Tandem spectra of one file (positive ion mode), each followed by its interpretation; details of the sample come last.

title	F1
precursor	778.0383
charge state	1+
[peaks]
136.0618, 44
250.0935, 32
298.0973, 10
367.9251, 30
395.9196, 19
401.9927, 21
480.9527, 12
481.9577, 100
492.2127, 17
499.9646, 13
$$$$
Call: Unassigned. tR 2.0 min.

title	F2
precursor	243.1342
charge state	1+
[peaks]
84.0442, 89 "C4H6NO+"
86.0962, 100 "C5H12N+"
132.1019, 20 "C6H14NO2+"
197.1288, 6 "C10H17N2O2+ (loss of CH2O2)"
$$$$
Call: The ion is C11H19N2O4+. Class: Carboxylic acids and derivatives. (p = 1.00). tR 2.2 min.

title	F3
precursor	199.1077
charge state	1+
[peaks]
70.0650, 42 "C4H8N+"
72.0807, 34 "C4H10N+"
74.0963, 30 "C4H12N+"
109.0760, 26 "C6H9N2+ (loss of C3H6O3)"
121.0760, 100 "C7H9N2+ (loss of C2H6O3)"
125.0709, 28 "C6H9N2O+ (loss of C3H6O2)"
133.0761, 27 "C8H9N2+ (loss of CH6O3)"
135.0917, 81 "C8H11N2+ (loss of CH2O2 + H2O)"
163.0866, 58 "C9H11N2O+ (loss of 2 H2O)"
181.0974, 19 "C9H13N2O2+ (loss of H2O)"
$$$$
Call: Ion C9H15N2O3+, likely [M+H]+ of C9H14N2O3; structure open. (p = 0.84). tR 1.6 min.
Chance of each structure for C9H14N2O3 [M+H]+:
2-Methyl-3-(2',3',4'-trihydroxybutyl)pyrazine, Cc1nccnc1CC(O)C(O)CO, p=0.27
4-(6-methylpyrazin-2-yl)butane-1,2,3-triol, Cc1cncc(CC(O)C(O)CO)n1, p=0.12
something else, p=0.61

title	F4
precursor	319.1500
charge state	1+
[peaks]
69.0332, 5 "C4H5O+"
72.0806, 10 "C4H10N+"
84.0442, 9 "C4H6NO+"
84.0806, 100 "C5H10N+"
86.0962, 19 "C5H12N+"
110.0710, 9
126.0912, 90 "C7H12NO+"
130.0498, 11 "C5H8NO3+"
158.1177, 5 "C8H16NO2+"
189.1243, 8
$$$$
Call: Ion C13H23N2O7+, likely [M+H]+ of C13H22N2O7; structure open. (p = 0.95). tR 1.7 min.
Chance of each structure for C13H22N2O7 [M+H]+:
CC(=O)NC(CCCCNC(CCC(=O)O)C(=O)O)C(=O)O (in silico), p=0.12
CC(=O)NCCCCC(NC(CCC(=O)O)C(=O)O)C(=O)O (in silico), p=0.03
something else, p=0.85

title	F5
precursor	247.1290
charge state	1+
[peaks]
69.0696, 10 "C5H9+"
85.0394, 7 "C3H5N2O+"
86.0962, 100 "C5H12N+"
88.0390, 56 "C3H6NO2+"
110.0235, 16 "C5H4NO2+"
113.1072, 12 "C6H13N2+"
132.1018, 25 "C6H14NO2+"
141.1022, 18 "C7H13N2O+"
166.0863, 9 "C9H12NO2+ (loss of CH7NO3)"
201.1235, 9 "C9H17N2O3+ (loss of CH2O2)"
$$$$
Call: Level 3: C10H18N2O5 | [M+H]+ | aspartylleucine or isomer | CC(C)CC(NC(=O)C(N)CC(=O)O)C(=O)O. Compound class: Organic acids and derivatives / Carboxylic acids and derivatives. tR 2.2 min.

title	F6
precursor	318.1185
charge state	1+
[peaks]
70.0650, 4 "C4H8N+"
80.0493, 6 "C5H6N+"
84.0443, 52 "C4H6NO+"
86.0962, 6 "C5H12N+"
98.0599, 16 "C5H8NO+"
108.0443, 26 "C6H6NO+"
109.0282, 9 "C6H5O2+"
126.0549, 100 "C6H8NO2+"
138.0550, 13 "C7H8NO2+"
168.0659, 27 "C8H10NO3+"
$$$$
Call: The ion is C13H20NO8+. (p = 1.00). tR 2.2 min.

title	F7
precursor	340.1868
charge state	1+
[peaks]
70.0650, 18 "C4H8N+"
84.0443, 12 "C4H6NO+"
84.0805, 39 "C5H10N+"
86.0960, 9 "C5H12N+"
112.0755, 30 "C6H10NO+"
169.0974, 100 "C8H13N2O2+"
209.0915, 17 "C10H13N2O3+"
280.1659, 12 "C14H22N3O3+ (loss of C2H4O2)"
298.1756, 14 "C14H24N3O4+ (loss of C2H2O)"
340.1873, 81 "C16H26N3O5+ precursor"
$$$$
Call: The ion is C16H26N3O5+. (p = 0.96). tR 1.8 min.

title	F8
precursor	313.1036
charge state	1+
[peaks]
74.0235, 5 "C2H4NO2+"
84.0442, 30 "C4H6NO+"
110.0599, 14 "C6H8NO+"
114.0549, 10 "C5H8NO2+"
126.0548, 8 "C6H8NO2+"
138.0549, 100 "C7H8NO2+"
156.0653, 8 "C7H10NO3+"
172.0605, 5 "C7H10NO4+"
184.0606, 62 "C8H10NO4+"
267.0976, 9 "C12H15N2O5+ (loss of CH2O2)"
$$$$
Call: The ion is C13H17N2O7+. (p = 0.99). tR 1.6 min.

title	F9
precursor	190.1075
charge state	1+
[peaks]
57.0698, 14 "C4H9+"
60.0443, 8 "C2H6NO+"
67.0540, 25 "C5H7+"
84.0806, 70 "C5H10N+"
85.0646, 100 "C5H9O+"
85.0839, 16
102.0912, 36 "C5H12NO+ (loss of C3H4O3)"
144.1020, 12 "C7H14NO2+ (loss of CH2O2)"
148.0969, 6 "C6H14NO3+ (loss of C2H2O)"
$$$$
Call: The ion is C8H16NO4+. (p = 1.00). tR 1.5 min.

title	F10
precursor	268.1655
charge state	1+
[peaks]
70.0651, 28 "C4H8N+"
84.0807, 22 "C5H10N+"
112.0757, 6 "C6H10NO+"
125.0709, 82 "C6H9N2O+"
126.0913, 6 "C7H12NO+"
136.0619, 7
181.1338, 12 "C10H17N2O+ (loss of C3H5NO2)"
209.1286, 100 "C11H17N2O2+ (loss of C2H5NO)"
226.1554, 26 "C11H20N3O2+ (loss of C2H2O)"
268.1658, 11 "C13H22N3O3+ precursor"
$$$$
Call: The ion is C13H22N3O3+. Class: Carboxylic acids and derivatives. (p = 1.00). tR 2.3 min.

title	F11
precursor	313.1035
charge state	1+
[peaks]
74.0234, 4 "C2H4NO2+"
84.0441, 28 "C4H6NO+"
110.0597, 13 "C6H8NO+"
114.0546, 12 "C5H8NO2+"
126.0547, 7 "C6H8NO2+"
138.0548, 100 "C7H8NO2+"
156.0654, 8 "C7H10NO3+"
172.0605, 5 "C7H10NO4+"
184.0605, 59 "C8H10NO4+"
267.0981, 8 "C12H15N2O5+ (loss of CH2O2)"
$$$$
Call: The ion is C13H17N2O7+. Class: Carboxylic acids and derivatives. (p = 0.99). tR 1.7 min.

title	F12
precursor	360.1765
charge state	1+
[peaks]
84.0442, 10 "C4H6NO+"
84.0805, 77 "C5H10N+"
126.0912, 100 "C7H12NO+"
130.0497, 27 "C5H8NO3+"
189.1234, 22 "C8H17N2O3+"
255.1340, 14 "C12H19N2O4+"
300.1557, 4 "C13H22N3O5+ (loss of C2H4O2)"
$$$$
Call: Ion C15H26N3O7+, likely [M+H]+ of C15H25N3O7; structure open. Class: Carboxylic acids and derivatives. (p = 1.00). tR 1.8 min.
Chance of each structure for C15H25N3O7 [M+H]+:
CC(=O)NCCCCC(NC(=O)CCC(NC(C)=O)C(=O)O)C(=O)O (in silico), p=0.16
CC(=O)NC(CCCCNC(=O)CCC(NC(C)=O)C(=O)O)C(=O)O (in silico), p=0.03
something else, p=0.81

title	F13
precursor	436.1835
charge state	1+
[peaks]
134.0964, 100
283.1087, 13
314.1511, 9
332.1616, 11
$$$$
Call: No annotation. tR 1.6 min.

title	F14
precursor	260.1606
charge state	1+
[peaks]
70.0649, 29 "C4H8N+"
83.0602, 44 "C4H7N2+"
84.0442, 64 "C4H6NO+"
84.0806, 85 "C5H10N+"
86.0962, 100 "C5H12N+"
129.1023, 15 "C6H13N2O+"
130.0862, 26 "C6H12NO2+"
132.1019, 19 "C6H14NO2+"
147.1128, 18 "C6H15N2O2+"
197.1285, 12 "C10H17N2O2+ (loss of CH5NO2)"
$$$$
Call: Ion C11H22N3O4+, likely [M+H]+ of C11H21N3O4; structure open. Class: Carboxylic acids and derivatives. (p = 0.94). tR 2.1 min.

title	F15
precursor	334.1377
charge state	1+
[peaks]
70.0648, 12 "C4H8N+"
72.0803, 5 "C4H10N+"
84.0804, 14 "C5H10N+"
86.0960, 8 "C5H12N+"
138.0517, 6
140.0314, 31 "C4H7NNaO3+"
195.1125, 7 "C10H15N2O2+"
237.0847, 100 "C9H14N2NaO4+ (loss of C5H7NO)"
237.1119, 5 "C13H17O4+ (loss of CH4N3NaO)"
334.1375, 38 "C14H21N3NaO5+ precursor"
$$$$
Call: Ion C14H21N3NaO5+, likely [M+Na]+ of C14H21N3O5; structure open. (p = 0.98). tR 2.3 min.
Chance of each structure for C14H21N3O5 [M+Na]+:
CC(=O)NCC(=O)N1CCCC1C(=O)N1CCCC1C(=O)O (in silico), p=0.15
CC(NC=O)C(=O)N1CCCC1C(=O)N1CCCC1C(=O)O (in silico), p=0.04
something else, p=0.81

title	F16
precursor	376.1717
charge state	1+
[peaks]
84.0806, 100 "C5H10N+"
85.0282, 5 "C4H5O2+"
86.0962, 12 "C5H12N+"
129.1022, 15 "C6H13N2O+"
130.0862, 25 "C6H12NO2+"
141.1023, 14 "C7H13N2O+"
142.0862, 10 "C7H12NO2+"
147.1128, 24 "C6H15N2O2+"
246.1456, 6
277.1406, 6
$$$$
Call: Ion C15H26N3O8+, likely [M+H]+ of C15H25N3O8; structure open. (p = 0.91). tR 1.5 min.

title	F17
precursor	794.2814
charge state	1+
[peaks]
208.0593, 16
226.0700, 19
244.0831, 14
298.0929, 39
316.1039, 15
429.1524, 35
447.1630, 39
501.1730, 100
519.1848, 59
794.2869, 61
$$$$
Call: No annotation. tR 1.6 min.

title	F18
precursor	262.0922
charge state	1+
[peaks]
55.0177, 11 "C3H3O+"
70.0649, 8 "C4H8N+"
73.0282, 6 "C3H5O2+"
98.0599, 100 "C5H8NO+"
101.0232, 21 "C4H5O3+"
116.0706, 25 "C5H10NO2+"
138.0551, 20 "C7H8NO2+"
144.0657, 59 "C6H10NO3+"
152.0707, 6 "C8H10NO2+"
180.0659, 11 "C9H10NO3+ (loss of CH6O4)"
$$$$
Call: The ion is C10H16NO7+. Class: Carboxylic acids and derivatives. (p = 1.00). tR 1.6 min.

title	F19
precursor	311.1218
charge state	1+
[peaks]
70.0649, 6 "C4H8N+"
84.0807, 5 "C5H10N+"
136.0756, 10 "C8H10NO+"
152.0817, 8
165.0663, 7 "C8H9N2O2+"
165.0998, 100 "C7H14N2NaO+"
166.0839, 90 "C7H13NNaO2+"
211.1054, 82 "C8H16N2NaO3+"
311.1216, 17 "C12H20N2NaO6+ precursor"
$$$$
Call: Ion C12H20N2NaO6+, likely [M+Na]+ of C12H20N2O6; structure open. Class: Carboxylic acids and derivatives. (p = 0.95). tR 1.8 min.
Chance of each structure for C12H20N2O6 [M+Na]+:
6-acetamido-2-(3-carboxypropanoylamino)hexanoic acid, CC(=O)NCCCCC(NC(=O)CCC(=O)O)C(=O)O (in silico), p=0.19
something else, p=0.81

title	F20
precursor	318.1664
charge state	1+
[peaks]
72.0805, 68 "C4H10N+"
84.0441, 42 "C4H6NO+"
84.0805, 33 "C5H10N+"
86.0961, 100 "C5H12N+"
102.0546, 14 "C4H8NO2+"
118.0861, 26 "C5H12NO2+"
126.0548, 29 "C6H8NO2+"
130.0497, 25 "C5H8NO3+"
148.0603, 16 "C5H10NO4+"
155.0813, 18 "C7H11N2O2+"
$$$$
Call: Ion C13H24N3O6+, likely [M+H]+ of C13H23N3O6; structure open. (p = 0.93). tR 1.7 min.

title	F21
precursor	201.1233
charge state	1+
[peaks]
60.0442, 73 "C2H6NO+"
69.0696, 8 "C5H9+"
70.0285, 10 "C3H4NO+"
72.0442, 12 "C3H6NO+"
86.0962, 100 "C5H12N+"
87.0551, 8 "C3H7N2O+"
114.0912, 8 "C6H12NO+ (loss of C3H5NO2)"
126.0917, 7 "C7H12NO+ (loss of C2H5NO2)"
128.1069, 12 "C7H14NO+ (loss of C2H3NO2)"
153.1021, 9 "C8H13N2O+ (loss of CH4O2)"
$$$$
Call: The ion is C9H17N2O3+. Class: Carboxylic acids and derivatives. (p = 1.00). tR 2.1 min.

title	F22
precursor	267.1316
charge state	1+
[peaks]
84.0808, 6 "C5H10N+"
123.0791, 6
124.0868, 7
165.1000, 6 "C7H14N2NaO+"
179.1156, 100 "C8H16N2NaO+ (loss of C3H4O3)"
180.0996, 26 "C8H15NNaO2+ (loss of C3H5NO2)"
225.1212, 5 "C9H18N2NaO3+ (loss of C2H2O)"
267.1318, 44 "C11H20N2NaO4+ precursor"
$$$$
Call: Ion C11H20N2NaO4+, likely [M+Na]+ of C11H20N2O4; structure open. Class: Carboxylic acids and derivatives. (p = 0.99). tR 2.2 min.
Chance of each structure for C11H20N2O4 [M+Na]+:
CC(=O)NCCCCCC(NC(C)=O)C(=O)O (in silico), p=0.08
CC(=O)NC(CCCCN(C)C(C)=O)C(=O)O (in silico), p=0.07
something else, p=0.85

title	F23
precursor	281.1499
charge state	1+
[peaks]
60.0447, 9 "C2H6NO+"
67.0546, 7 "C5H7+"
84.0811, 100 "C5H10N+"
85.0652, 10 "C5H9O+"
86.0969, 15 "C5H12N+"
110.0606, 53 "C6H8NO+"
110.0969, 8 "C7H12N+"
126.0919, 10 "C7H12NO+"
130.0872, 23
281.1525, 24 "C14H21N2O4+ precursor"
$$$$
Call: Ion C14H21N2O4+, likely [M+H]+ of C14H20N2O4; structure open. Class: Carboxylic acids and derivatives. (p = 0.96). tR 1.5 min.
Chance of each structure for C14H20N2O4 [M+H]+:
CC(=O)NC(CCCCNc1ccc(O)cc1)C(=O)O (in silico), p=0.11
something else, p=0.89

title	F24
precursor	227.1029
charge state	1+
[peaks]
68.0494, 8
70.0651, 100 "C4H8N+ pyrrolinium (proline/pyrrolidine immonium)"
84.0443, 80 "C4H6NO+ from *C1CCC(=O)N1"
86.0600, 12 "C4H8NO+ from *C1CCC(=O)N1"
86.0964, 19 "C5H12N+"
116.0707, 46 "C5H10NO2+"
181.0977, 6 "C9H13N2O2+ (loss of CH2O2)"
$$$$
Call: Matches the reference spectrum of PyroGlu-Pro. Formula C10H14N2O4, ion [M+H]+, structure O=C1CCC(C(=O)N2CCCC2C(=O)O)N1. tR 1.8 min.

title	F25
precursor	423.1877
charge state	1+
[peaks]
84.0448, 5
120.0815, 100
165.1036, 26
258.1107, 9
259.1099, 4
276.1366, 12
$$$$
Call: No annotation. tR 2.1 min.

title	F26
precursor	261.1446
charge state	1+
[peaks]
56.0493, 9 "C3H6N+"
70.0649, 18 "C4H8N+"
84.0442, 95 "C4H6NO+"
86.0599, 13 "C4H8NO+"
86.0963, 100 "C5H12N+"
102.0548, 14 "C4H8NO2+"
120.0808, 43 "C8H10N+"
132.1020, 34 "C6H14NO2+"
136.0757, 11 "C8H10NO+"
197.1287, 17 "C10H17N2O2+ (loss of CH2O2 + H2O)"
$$$$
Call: Ion C11H21N2O5+, likely [M+H]+ of C11H20N2O5; structure open. (p = 0.99). tR 2.2 min.
Chance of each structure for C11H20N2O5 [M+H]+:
Glu-Leu, CC(C)CC(NC(=O)C(N)CCC(=O)O)C(=O)O, p=0.28
glutamylisoleucine, CCC(C)C(NC(=O)C(N)CCC(=O)O)C(=O)O, p=0.06
something else, p=0.66

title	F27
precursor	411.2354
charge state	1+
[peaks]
70.0651, 45 "C4H8N+"
112.0869, 9 "C5H10N3+"
114.1027, 7 "C5H12N3+"
115.0867, 23 "C5H11N2O+"
116.0706, 11 "C5H10NO2+"
139.0867, 9 "C7H11N2O+"
157.0971, 39 "C7H13N2O2+"
199.1188, 100 "C8H15N4O2+"
213.1235, 47 "C10H17N2O3+"
411.2343, 18 "C18H31N6O5+ precursor"
$$$$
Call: Ion C18H31N6O5+, likely [M+H]+ of C18H30N6O5; structure open. Class: Polypeptides. (p = 1.00). tR 2.1 min.
Chance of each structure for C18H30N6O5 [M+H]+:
CC(=O)NC(CCCNC(=N)N)C(=O)N1CCCC1C(=O)N1CCCC1C(=O)O (in silico), p=0.16
something else, p=0.84

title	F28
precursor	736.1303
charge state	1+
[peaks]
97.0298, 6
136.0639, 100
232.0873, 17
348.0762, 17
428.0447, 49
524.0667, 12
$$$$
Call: Unassigned. tR 1.8 min.

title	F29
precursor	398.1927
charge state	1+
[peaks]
84.0804, 20 "C5H10N+"
85.0280, 6 "C4H5O2+"
97.0756, 31 "C5H9N2+"
112.0753, 31 "C6H10NO+"
181.0608, 6 "C8H9N2O3+"
227.1026, 55 "C10H15N2O4+"
268.1656, 22 "C13H22N3O3+"
338.1711, 17 "C16H24N3O5+ (loss of C2H4O2)"
356.1814, 12 "C16H26N3O6+ (loss of C2H2O)"
398.1927, 100 "C18H28N3O7+ precursor"
$$$$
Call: Ion formula probably C18H28N3O7+. (p = 0.89). tR 1.7 min.

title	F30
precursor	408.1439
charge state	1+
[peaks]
84.0443, 69 "C4H6NO+"
104.0527, 41 "C4H10NS+"
122.0600, 17 "C7H8NO+"
130.0498, 38 "C5H8NO3+"
133.0317, 62 "C5H9O2S+"
148.0604, 15 "C5H10NO4+"
150.0583, 100 "C5H12NO2S+"
168.0655, 29 "C8H10NO3+"
216.0689, 24 "C9H14NO3S+"
241.0818, 18 "C10H13N2O5+"
$$$$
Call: Ion C15H26N3O8S+, likely [M+H]+ of C15H25N3O8S; structure open. Class: Carboxylic acids and derivatives. (p = 1.00). tR 2.0 min.
Chance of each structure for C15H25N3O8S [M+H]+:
gamma-Glutamyl-gamma-glutamyl-methionine, CSCCC(NC(=O)CCC(NC(=O)CCC(N)C(=O)O)C(=O)O)C(=O)O, p=0.23
CSCCC(NC(=O)CCC(N)C(=O)NC(CCC(=O)O)C(=O)O)C(=O)O (in silico), p=0.03
something else, p=0.74

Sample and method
Species: Amycolatopsis japonicum
Mass spectrometer: Orbitrap ID-X
Preparation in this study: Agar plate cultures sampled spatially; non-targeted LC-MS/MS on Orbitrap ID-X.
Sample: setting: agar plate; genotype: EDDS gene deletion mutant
Title: Spatial Metabolomics of Amycolatopsis japonicum and different soil strain interactions
Accession: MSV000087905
